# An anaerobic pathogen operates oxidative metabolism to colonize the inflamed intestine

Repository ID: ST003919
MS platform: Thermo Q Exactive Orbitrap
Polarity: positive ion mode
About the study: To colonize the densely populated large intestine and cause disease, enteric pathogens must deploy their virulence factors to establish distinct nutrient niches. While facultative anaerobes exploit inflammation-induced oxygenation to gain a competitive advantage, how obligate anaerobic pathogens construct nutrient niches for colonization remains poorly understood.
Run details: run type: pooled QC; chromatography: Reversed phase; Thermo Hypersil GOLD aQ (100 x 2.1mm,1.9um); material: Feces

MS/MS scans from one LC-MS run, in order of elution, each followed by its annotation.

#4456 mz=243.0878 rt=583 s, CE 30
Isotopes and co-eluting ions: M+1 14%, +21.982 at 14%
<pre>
(172.0870,91) (C10H10N3+ (loss of C2HNO2))
(198.0664,13) (C11H8N3O+ (loss of CH3NO))
(200.0818,34) (C11H10N3O+ (loss of HNCO))
(216.0768,107) (C11H10N3O2+ (loss of HCN))
(243.0877,999) (C12H11N4O2+ (precursor))
</pre>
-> [M+H]+ of C12H10N4O2: lumichrome, Cc1cc2nc3[nH]c(=O)[nH]c(=O)c3nc2cc1C. Class: Pteridines and derivatives.
Structure candidates for C12H10N4O2 [M+H]+, most likely first: lumichrome, Cc1cc2nc3[nH]c(=O)[nH]c(=O)c3nc2cc1C: 0.95 | not listed: 0.05

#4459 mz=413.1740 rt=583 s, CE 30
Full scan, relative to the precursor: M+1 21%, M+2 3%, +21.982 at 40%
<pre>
(72.0444,48) (C3H6NO+)
(78.0376,32)
(102.0373,38)
(107.0492,208) (C7H7O+)
(131.0637,46) (C5H11N2S+)
(132.0479,67) (C5H10NOS+)
(136.0758,130) (C8H10NO+)
(149.0745,213) (C5H13N2OS+)
(159.0588,48) (C6H11N2OS+)
(164.0707,65) (C9H10NO2+)
(206.0813,371) (C11H12NO3+)
(261.1267,31)
(283.1111,999) (C13H19N2O3S+)
(395.1635,356) (C19H27N2O5S+ (loss of H2O))
</pre>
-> Likely formula C19H28N2O6S ([M+H]+, ion C19H29N2O6S+). Class: Carboxylic acids and derivatives.
Structure candidates for C19H28N2O6S [M+H]+, most likely first: CC(C)(CO)C(O)C(=O)NCCC(=O)NCCSC(=O)Cc1ccc(O)cc1 (in silico): 0.18 | not listed: 0.82

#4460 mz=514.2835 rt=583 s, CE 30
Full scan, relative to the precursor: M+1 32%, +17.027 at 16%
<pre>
(86.0969,110) (C5H12N+)
(126.0220,127) (C2H8NO3S+)
(145.1016,143) (C11H13+)
(211.1481,107) (C16H19+)
(213.1632,130) (C16H21+)
(307.2420,416) (C23H31+)
(325.2530,345) (C23H33O+)
(335.2371,255) (C24H31O+)
(353.2476,594) (C24H33O2+)
(371.2584,299) (C24H35O3+)
(389.2690,157) (C24H37O4+)
(478.2629,284) (C26H40NO5S+ (loss of 2 H2O))
(496.2729,999) (C26H42NO6S+ (loss of H2O))
(514.2847,873) (C26H44NO7S+ (precursor))
</pre>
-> The ion is C26H44NO7S+. Class: Steroids and steroid derivatives.

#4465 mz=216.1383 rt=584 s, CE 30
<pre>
(188.1076,51) (C12H14NO+ (loss of C2H4))
(201.1149,586) (C13H15NO+•)
(216.1385,999) (C14H18NO+ (precursor))
</pre>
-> The ion is C14H18NO+.

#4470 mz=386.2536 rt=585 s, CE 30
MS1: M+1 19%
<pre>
(70.0652,161)
(72.0809,173)
(86.0970,202)
(208.9536,203)
(241.1953,131) (C18H25+)
(251.1798,205) (C19H23+)
(255.0649,228)
(259.2061,89) (C18H27O+)
(269.1895,505) (C19H25O+)
(287.2002,452) (C19H27O2+ (loss of CH9NO4))
(297.1852,200) (C20H25O2+ (loss of H11NO4))
(305.2106,108) (C19H29O3+ (loss of CH7NO3))
(315.1956,999) (C20H27O3+ (loss of H9NO3))
(333.2060,450) (C20H29O4+ (loss of 2 H2O + NH3))
</pre>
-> The ion is C20H36NO6+. Class: Prenol lipids.

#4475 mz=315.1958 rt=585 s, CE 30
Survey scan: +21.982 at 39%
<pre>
(81.0701,74) (C6H9+)
(86.0965,72)
(109.1007,57) (C8H13+)
(137.0962,86) (C9H13O+)
(171.1165,58) (C13H15+)
(209.1322,107) (C16H17+)
(211.1476,152) (C16H19+)
(241.1949,178) (C18H25+ (loss of C2H2O3))
(251.1796,439) (C19H23+ (loss of CH2O2 + H2O))
(269.1565,62)
(269.1896,999) (C19H25O+ (loss of CH2O2))
(287.2011,164) (C19H27O2+ (loss of CO))
(297.1845,300) (C20H25O2+ (loss of H2O))
(315.1957,955) (C20H27O3+ (precursor))
</pre>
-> The ion is C20H27O3+. Class: Prenol lipids.

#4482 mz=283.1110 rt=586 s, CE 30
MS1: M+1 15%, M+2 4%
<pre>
(72.0444,103) (C3H6NO+)
(78.0375,88) (C2H8NS+)
(102.0371,103) (C4H8NS+)
(107.0491,473) (C7H7O+)
(114.0372,63) (C5H8NS+)
(120.0476,45) (C4H10NOS+)
(131.0638,79) (C5H11N2S+)
(132.0478,119) (C5H10NOS+)
(136.0759,346) (C8H10NO+)
(149.0744,445) (C5H13N2OS+)
(164.0706,102) (C9H10NO2+)
(206.0812,961) (C11H12NO3+ (loss of C2H7NS))
(212.0733,39) (C10H14NO2S+ (loss of C3H5NO))
(283.1110,999) (C13H19N2O3S+ (precursor))
</pre>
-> The ion is C13H19N2O3S+. May be an in-source fragment of 4459.

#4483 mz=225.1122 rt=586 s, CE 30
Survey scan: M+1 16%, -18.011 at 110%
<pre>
(107.0492,146) (C7H7O+)
(109.1011,210) (C8H13+)
(111.0436,81)
(119.0855,81)
(133.1010,134) (C10H13+ (loss of C2H4O4))
(137.0962,671) (C9H13O+ (loss of C3H4O3))
(143.0861,109)
(147.0808,215) (C10H11O+ (loss of C2H6O3))
(161.0962,999) (C11H13O+ (loss of CH2O2 + H2O))
(165.0911,735) (C10H13O2+ (loss of C2H4O2))
(179.1067,195) (C11H15O2+ (loss of CH2O2))
(189.0914,159) (C12H13O2+ (loss of 2 H2O))
(207.1017,260) (C12H15O3+ (loss of H2O))
(225.1119,155) (C12H17O4+ (precursor))
</pre>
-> Level 3: related to the [M+H]+ ion of Hydroxyphenyllactic acid, O=C(O)C(O)Cc1ccc(O)cc1, with +C3H6 (+42.0470 Da). Likely C12H16O4, observed as [M+H]+. Treat the relationship as a lead only.

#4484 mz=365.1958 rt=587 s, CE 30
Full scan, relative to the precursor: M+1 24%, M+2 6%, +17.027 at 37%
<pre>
(157.1012,122) (C12H13+)
(237.1636,143) (C18H21+)
(239.1796,115) (C18H23+)
(243.1749,252) (C17H23O+)
(255.1731,239)
(257.1907,143) (C18H25O+)
(271.1690,320) (C18H23O2+ (loss of C2H6O4))
(273.1847,88) (C18H25O2+ (loss of C2H4O4))
(283.1687,379) (C19H23O2+ (loss of CH6O4))
(301.1797,999) (C19H25O3+ (loss of CH2O2 + H2O))
(319.1904,279) (C19H27O4+ (loss of CH2O2))
(329.1750,309) (C20H25O4+ (loss of 2 H2O))
(347.1857,283) (C20H27O5+ (loss of H2O))
(365.1967,350) (C20H29O6+ (precursor))
</pre>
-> Likely formula C20H28O6 ([M+H]+, ion C20H29O6+).
Structure candidates for C20H28O6 [M+H]+, most likely first: gibberellin A44 diacid, C=C1CC23CC1(O)CCC2C1(CO)CCCC(C)(C(=O)O)C1C3C(=O)O: 0.14 | not listed: 0.86

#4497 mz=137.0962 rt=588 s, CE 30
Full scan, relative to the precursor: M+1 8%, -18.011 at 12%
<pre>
(67.0541,651) (C5H7+ (loss of C4H6O))
(109.1011,861) (C8H13+ (loss of CO))
(125.9783,299)
(137.0961,999) (C9H13O+ (precursor))
</pre>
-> The ion is C9H13O+.
Structure candidates for C9H12O [M+H]+, most likely first: 3,3a,6,7-tetrahydro-1H-cyclohepta[c]furan, C1=CC2COCC2=CCC1: 0.07 | 2-prop-2-enylcyclopent-2-ene-1-carbaldehyde, C=CCC1=CCCC1C=O: 0.04 | tricyclo[3.3.0.03,7]octane-1-carbaldehyde, O=CC12CC3CC1CC3C2: 0.03 | not listed: 0.86

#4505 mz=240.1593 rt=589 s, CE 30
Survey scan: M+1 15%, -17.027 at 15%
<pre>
(69.0699,315) (C5H9+)
(76.0393,527) (C2H6NO2+)
(81.0703,250) (C6H9+)
(95.0855,157) (C7H11+)
(109.0649,113) (C7H9O+)
(121.1019,113) (C9H13+)
(123.1167,751) (C9H15+)
(137.1328,355) (C10H17+)
(138.0915,157) (C8H12NO+)
(147.1171,122) (C11H15+ (loss of C2H7NO3))
(165.1278,281) (C11H17O+ (loss of C2H5NO2))
(172.0966,342) (C8H14NO3+ (loss of C5H8))
(184.0972,159) (C9H14NO3+ (loss of C4H8))
(240.1597,999) (C13H22NO3+ (precursor))
</pre>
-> Likely formula C13H21NO3 ([M+H]+, ion C13H22NO3+). Class: Carboxylic acids and derivatives.
Structure candidates for C13H21NO3 [M+H]+, most likely first: CC(C)=CCCC(C)=CCC(=O)NCC(=O)O (in silico): 0.10 | C=C(C)C(CC=C(C)C)CC(=O)NCC(=O)O (in silico): 0.04 | not listed: 0.86

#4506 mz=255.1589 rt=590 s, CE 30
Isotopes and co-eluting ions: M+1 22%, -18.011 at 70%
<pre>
(67.0543,239) (C5H7+)
(81.0705,240) (C6H9+)
(95.0860,300) (C7H11+)
(121.0647,273) (C8H9O+)
(131.0855,158) (C10H11+)
(135.0807,294) (C9H11O+)
(167.1435,199) (C11H19O+ (loss of C3H4O3))
(173.1324,537) (C13H17+ (loss of CH6O4))
(191.1431,283) (C13H19O+ (loss of CH2O2 + H2O))
(201.1278,400) (C14H17O+ (loss of 3 H2O))
(209.1536,477) (C13H21O2+ (loss of CH2O2))
(219.1382,653) (C14H19O2+ (loss of 2 H2O))
(237.1481,574) (C14H21O3+ (loss of H2O))
(255.1585,999) (C14H23O4+ (precursor))
</pre>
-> The ion is C14H23O4+. May be an in-source fragment.

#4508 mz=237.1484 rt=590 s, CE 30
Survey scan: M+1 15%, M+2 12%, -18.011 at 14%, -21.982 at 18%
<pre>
(67.0542,246) (C5H7+)
(79.0545,252) (C6H7+)
(81.0703,362) (C6H9+)
(93.0700,351) (C7H9+)
(95.0858,339) (C7H11+)
(97.0647,346) (C6H9O+)
(107.0855,379) (C8H11+)
(125.0594,318) (C7H9O2+)
(167.1432,999) (C11H19O+ (loss of C3H2O2))
(173.1325,489) (C13H17+ (loss of CH2O2 + H2O))
(191.1429,473) (C13H19O+ (loss of CH2O2))
(201.1271,313) (C14H17O+ (loss of 2 H2O))
(219.1368,385)
(237.1481,838) (C14H21O3+ (precursor))
</pre>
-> The ion is C14H21O3+. May be an in-source fragment. May be an in-source fragment of 4506.

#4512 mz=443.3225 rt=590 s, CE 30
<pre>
(70.0652,84) (C4H8N+)
(72.0808,318) (C4H10N+)
(86.0969,903) (C5H12N+)
(107.0489,152) (C7H7O+)
(116.1068,55) (C6H14NO+)
(130.1228,351) (C7H16NO+)
(185.1651,317) (C10H21N2O+)
(206.1176,999) (C12H16NO2+)
(213.1600,467) (C11H21N2O2+)
(231.1703,484) (C11H23N2O3+)
(277.1913,366)
(278.1746,228)
(295.2016,349) (C16H27N2O3+)
(326.2430,143)
</pre>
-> Likely formula C22H42N4O5 ([M+H]+, ion C22H43N4O5+).

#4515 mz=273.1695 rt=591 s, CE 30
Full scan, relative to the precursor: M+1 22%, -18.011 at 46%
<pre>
(67.0544,274) (C5H7+)
(81.0702,212) (C6H9+)
(95.0858,373) (C7H11+)
(107.0852,163) (C8H11+)
(131.0857,189) (C10H11+)
(149.1322,150) (C11H17+)
(153.0183,199)
(173.1325,705) (C13H17+)
(191.1430,418) (C13H19O+ (loss of CH6O4))
(201.1267,145) (C14H17O+ (loss of H8O4))
(209.1535,999) (C13H21O2+ (loss of CH2O2 + H2O))
(219.1380,273) (C14H19O2+ (loss of 3 H2O))
(237.1489,410) (C14H21O3+ (loss of 2 H2O))
(255.1586,557) (C14H23O4+ (loss of H2O))
</pre>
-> The ion is C14H25O5+.

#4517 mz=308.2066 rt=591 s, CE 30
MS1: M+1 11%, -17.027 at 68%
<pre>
(59.0917,108)
(67.0545,117) (C5H7+)
(86.0968,157)
(95.0857,118) (C7H11+)
(159.1975,110)
(173.1325,273) (C13H17+)
(191.1434,210) (C13H19O+)
(193.9823,103)
(209.1544,474) (C13H21O2+ (loss of CH9NO4))
(232.1167,108)
(237.1489,395) (C14H21O3+ (loss of H9NO3))
(255.1595,999) (C14H23O4+ (loss of 2 H2O + NH3))
(273.1700,202) (C14H25O5+ (loss of H2O + NH3))
(290.1372,136)
</pre>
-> The ion is C14H30NO6+.

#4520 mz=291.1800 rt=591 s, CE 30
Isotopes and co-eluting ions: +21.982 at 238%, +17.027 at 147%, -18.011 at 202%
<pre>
(67.0543,234) (C5H7+)
(81.0703,314) (C6H9+)
(107.0854,216) (C8H11+)
(135.0802,232) (C9H11O+)
(167.1411,299)
(173.1323,574) (C13H17+)
(209.1541,718) (C13H21O2+ (loss of CH6O4))
(219.1385,442) (C14H19O2+ (loss of H8O4))
(237.1485,570) (C14H21O3+ (loss of 3 H2O))
(255.1587,999) (C14H23O4+ (loss of 2 H2O))
(273.1851,451)
</pre>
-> Likely formula C14H26O6 ([M+H]+, ion C14H27O6+).

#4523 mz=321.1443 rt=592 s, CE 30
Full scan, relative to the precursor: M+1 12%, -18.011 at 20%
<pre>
(84.0813,50) (C5H10N+)
(192.1750,32)
(243.1128,217) (C14H15N2O2+ (loss of C2H6O3))
(257.1281,213) (C15H17N2O2+ (loss of CH2O2 + H2O))
(258.1123,235) (C15H16NO3+ (loss of CH5NO2))
(285.1234,999) (C16H17N2O3+ (loss of 2 H2O))
(286.1074,34)
(303.1339,519) (C16H19N2O4+ (loss of H2O))
(304.1178,172) (C16H18NO5+ (loss of NH3))
</pre>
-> Likely formula C16H20N2O5 ([M+H]+, ion C16H21N2O5+).

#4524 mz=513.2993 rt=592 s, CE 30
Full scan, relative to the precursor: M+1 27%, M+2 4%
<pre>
(57.0307,28)
(126.0219,55) (C2H8NO3S+)
(147.1171,15) (C11H15+)
(159.1169,17) (C12H15+)
(177.1277,14) (C12H17O+)
(208.0636,13) (C7H14NO4S+)
(335.2369,24)
(352.2634,42) (C24H34NO+)
(353.2472,15)
(369.2912,14) (C24H37N2O+)
(370.2740,276) (C24H36NO2+)
(388.2845,120) (C24H38NO3+)
(495.2888,115) (C26H43N2O5S+ (loss of H2O))
(513.2995,999) (C26H45N2O6S+ (precursor))
</pre>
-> Likely formula C26H44N2O6S ([M+H]+, ion C26H45N2O6S+). Class: Steroids and steroid derivatives.

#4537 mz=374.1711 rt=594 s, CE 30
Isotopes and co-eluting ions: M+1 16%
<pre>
(86.0968,32)
(170.0602,999) (C11H8NO+)
(215.0817,100) (C12H11N2O2+)
(301.1550,113) (C17H21N2O3+ (loss of C2H3NO2))
(314.0734,30)
(356.0849,46)
(374.1659,45)
</pre>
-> Likely formula C19H23N3O5 ([M+H]+, ion C19H24N3O5+).

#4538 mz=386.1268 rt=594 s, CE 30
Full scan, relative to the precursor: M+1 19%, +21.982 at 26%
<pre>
(56.0497,196) (C3H6N+)
(61.0110,79) (C2H5S+)
(86.0970,112) (C5H12N+)
(104.0530,457) (C4H10NS+)
(120.0809,69) (C8H10N+)
(133.0322,293) (C5H9O2S+)
(150.0586,999) (C5H12NO2S+)
(191.0708,153) (C11H11O3+)
(208.1420,261)
(209.0810,872) (C11H13O4+)
(219.0648,208) (C12H11O4+)
(292.1194,145)
(338.1224,119)
(351.1793,71)
</pre>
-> Likely formula C17H23NO7S ([M+H]+, ion C17H24NO7S+). Class: Carboxylic acids and derivatives.

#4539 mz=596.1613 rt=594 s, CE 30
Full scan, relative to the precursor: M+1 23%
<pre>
(70.0651,141)
(72.0808,72)
(84.0449,38)
(84.0815,30)
(86.0970,115)
(110.0716,33)
(116.0705,38)
(117.0337,36)
(120.0807,133)
(136.0760,45)
(145.0287,256) (C9H5O2+)
(151.0398,39)
(177.0549,999) (C10H9O3+)
</pre>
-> The ion is C26H30NO15+.

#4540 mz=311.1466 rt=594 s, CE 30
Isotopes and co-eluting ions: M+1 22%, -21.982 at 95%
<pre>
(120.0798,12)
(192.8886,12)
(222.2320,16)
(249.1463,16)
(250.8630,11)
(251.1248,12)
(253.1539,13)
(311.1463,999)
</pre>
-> Unknown.

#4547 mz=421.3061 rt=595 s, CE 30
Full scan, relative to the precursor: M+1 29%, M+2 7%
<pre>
(70.0651,40) (C4H8N+)
(72.0806,30) (C4H10N+)
(84.0813,369) (C5H10N+)
(86.0967,74) (C5H12N+)
(120.0809,39) (C8H10N+)
(130.0863,101) (C6H12NO2+)
(191.1173,19) (C11H15N2O+)
(210.8544,39)
(249.9727,20)
(274.2166,64) (C18H28NO+)
(292.2273,453) (C18H30NO2+)
(303.7504,19)
(376.2845,56) (C23H38NO3+ (loss of CH3NO))
(421.3063,999) (C24H41N2O4+ (precursor))
</pre>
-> Ion formula probably C24H41N2O4+.

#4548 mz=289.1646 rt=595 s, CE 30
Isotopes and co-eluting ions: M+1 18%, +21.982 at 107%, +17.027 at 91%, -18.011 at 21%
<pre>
(95.0858,176) (C7H11+)
(109.0646,130) (C7H9O+)
(121.0647,376) (C8H9O+)
(139.0754,140) (C8H11O2+)
(147.1169,213) (C11H15+)
(175.1123,176) (C12H15O+)
(189.1279,187) (C13H17O+)
(193.1222,275) (C12H17O2+ (loss of C2H8O4))
(199.1120,224) (C14H15O+ (loss of H10O5))
(207.1385,141) (C13H19O2+ (loss of CH6O4))
(211.1333,317) (C12H19O3+ (loss of C2H6O3))
(217.1225,708) (C14H17O2+ (loss of H8O4))
(235.1330,999) (C14H19O3+ (loss of 3 H2O))
(253.1435,750) (C14H21O4+ (loss of 2 H2O))
</pre>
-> Likely formula C14H24O6 ([M+H]+, ion C14H25O6+).
Structure candidates for C14H24O6 [M+H]+, most likely first: 3,10-dihydroxy-4,9-dimethyldodec-6-enedioic acid, CC(CC=CCC(C)C(O)CC(=O)O)C(O)CC(=O)O: 0.30 | not listed: 0.70

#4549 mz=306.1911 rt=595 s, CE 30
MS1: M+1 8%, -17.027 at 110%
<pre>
(121.0648,239) (C8H9O+)
(147.1169,182) (C11H15+)
(175.1127,146) (C12H15O+)
(189.1279,135) (C13H17O+)
(193.1225,246) (C12H17O2+)
(199.1120,167)
(207.1390,112) (C13H19O2+ (loss of CH9NO4))
(211.1329,281) (C12H19O3+ (loss of C2H9NO3))
(217.1221,644) (C14H17O2+ (loss of H11NO4))
(229.1440,121) (C12H21O4+ (loss of C2H7NO2))
(235.1330,999) (C14H19O3+ (loss of H9NO3))
(253.1433,974) (C14H21O4+ (loss of 2 H2O + NH3))
(271.1533,237) (C14H23O5+ (loss of H2O + NH3))
(289.1647,118) (C14H25O6+ (loss of NH3))
</pre>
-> Likely formula C14H24O6 ([M+NH4]+, ion C14H28NO6+).
Structure candidates for C14H24O6 [M+NH4]+, most likely first: 3,10-dihydroxy-4,9-dimethyldodec-6-enedioic acid, CC(CC=CCC(C)C(O)CC(=O)O)C(O)CC(=O)O: 0.35 | not listed: 0.65

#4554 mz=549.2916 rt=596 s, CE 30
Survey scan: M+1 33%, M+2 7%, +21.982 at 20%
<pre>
(70.0652,126) (C4H8N+)
(72.0808,50) (C4H10N+)
(84.0813,54) (C5H10N+)
(86.0968,258) (C5H12N+)
(100.0758,246) (C5H10NO+)
(116.0706,453) (C5H10NO2+)
(120.0807,324) (C8H10N+)
(146.0813,999) (C6H12NO3+)
(259.1653,630) (C12H23N2O4+)
(263.1390,932) (C14H19N2O3+)
(287.1602,825) (C13H23N2O5+)
(434.2285,323) (C22H32N3O6+)
(460.2512,71)
(478.2620,49)
</pre>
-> Likely formula C27H40N4O8 ([M+H]+, ion C27H41N4O8+). Class: Carboxylic acids and derivatives.

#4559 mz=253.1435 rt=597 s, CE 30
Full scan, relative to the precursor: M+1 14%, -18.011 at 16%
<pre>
(81.0704,212) (C6H9+)
(93.0701,152) (C7H9+)
(109.0649,209) (C7H9O+)
(121.0648,642) (C8H9O+)
(147.1172,207) (C11H15+)
(171.1171,140) (C13H15+ (loss of CH6O4))
(175.1124,145) (C12H15O+ (loss of C2H6O3))
(189.1274,241) (C13H17O+ (loss of CH2O2 + H2O))
(193.1225,160) (C12H17O2+ (loss of C2H4O2))
(199.1119,296) (C14H15O+ (loss of 3 H2O))
(207.1379,123) (C13H19O2+ (loss of CH2O2))
(217.1226,999) (C14H17O2+ (loss of 2 H2O))
(235.1330,713) (C14H19O3+ (loss of H2O))
(253.1432,448) (C14H21O4+ (precursor))
</pre>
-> The ion is C14H21O4+.

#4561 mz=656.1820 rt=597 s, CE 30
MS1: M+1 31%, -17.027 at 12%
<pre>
(70.0651,58)
(72.0809,35)
(86.0971,50)
(119.0492,69) (C8H7O+)
(147.0439,90) (C9H7O2+)
(175.0391,351) (C10H7O3+)
(181.0500,41) (C9H9O4+)
(207.0653,999) (C11H11O4+)
</pre>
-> The ion is C28H34NO17+. Class: Organooxygen compounds.

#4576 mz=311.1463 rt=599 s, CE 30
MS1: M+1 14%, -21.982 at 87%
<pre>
(249.1454,19) (C13H22NaO3+ (loss of CH2O3))
(251.1255,8) (C12H20NaO4+ (loss of C2H4O2))
(311.1463,999) (C14H24NaO6+ (precursor))
</pre>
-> The ion is C14H24NaO6+.
